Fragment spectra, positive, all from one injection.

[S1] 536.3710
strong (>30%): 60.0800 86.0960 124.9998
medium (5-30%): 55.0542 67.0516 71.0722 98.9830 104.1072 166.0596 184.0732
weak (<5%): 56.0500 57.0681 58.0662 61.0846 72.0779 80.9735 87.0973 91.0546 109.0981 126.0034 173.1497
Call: Lipid LPC 19:1 (C27H54NO7P, [M+H]+); chains and positions are not fixed. Confidence 0.95. It comes off at 132 s.

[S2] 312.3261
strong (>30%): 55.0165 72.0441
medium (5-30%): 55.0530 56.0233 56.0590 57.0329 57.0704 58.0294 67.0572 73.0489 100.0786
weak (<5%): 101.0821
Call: C20H42NO+; most likely C20H41NO as [M+H]+. No structure assigned. Class: Fatty Acyls. Confidence 0.95. It comes off at 201 s.
Ranked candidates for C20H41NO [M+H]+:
  0.43 N,N-dimethyloctadecanamide, CCCCCCCCCCCCCCCCCC(=O)N(C)C
  0.57 other

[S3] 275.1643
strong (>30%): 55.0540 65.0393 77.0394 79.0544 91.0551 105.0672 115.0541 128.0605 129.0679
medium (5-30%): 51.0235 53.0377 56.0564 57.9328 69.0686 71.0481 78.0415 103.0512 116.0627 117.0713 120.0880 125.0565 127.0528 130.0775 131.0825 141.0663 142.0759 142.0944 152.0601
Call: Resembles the [M+H]+ spectrum of Androst-4-ene-3, 6, 17-trione (CC12CCC3C(CC(=O)C4=CC(=O)CCC43C)C1CCC2=O, m/z 301.1798); the precursor differs by -C2H2. (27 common, 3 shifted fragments) That gives C17H22O3 ([M+H]+). The link is tentative. It comes off at 134 s.

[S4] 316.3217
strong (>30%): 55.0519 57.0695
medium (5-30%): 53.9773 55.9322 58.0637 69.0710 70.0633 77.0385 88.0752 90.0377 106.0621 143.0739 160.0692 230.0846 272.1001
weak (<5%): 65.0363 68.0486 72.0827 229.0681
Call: Ion formula C19H42NO2+; adduct and structure open. Confidence 0.96. It comes off at 133 s.
Ranked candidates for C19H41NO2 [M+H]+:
  0.26 2-[2-hydroxyethyl(pentadecyl)amino]ethanol, CCCCCCCCCCCCCCCN(CCO)CCO
  0.74 other

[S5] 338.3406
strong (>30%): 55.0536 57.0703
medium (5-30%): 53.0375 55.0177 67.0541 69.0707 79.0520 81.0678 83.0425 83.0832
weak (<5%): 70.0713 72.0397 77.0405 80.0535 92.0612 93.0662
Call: Ion formula C22H44NO+; adduct and structure open. Class: Fatty Acyls. Confidence 0.99. It comes off at 212 s.

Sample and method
Organism: Antarctic bacteria
Instrument: Agilent QTOF
Study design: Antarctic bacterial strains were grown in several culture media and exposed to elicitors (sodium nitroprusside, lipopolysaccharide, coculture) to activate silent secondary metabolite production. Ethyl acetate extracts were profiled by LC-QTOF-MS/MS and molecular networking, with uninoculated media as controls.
Medium: ISP4
Project: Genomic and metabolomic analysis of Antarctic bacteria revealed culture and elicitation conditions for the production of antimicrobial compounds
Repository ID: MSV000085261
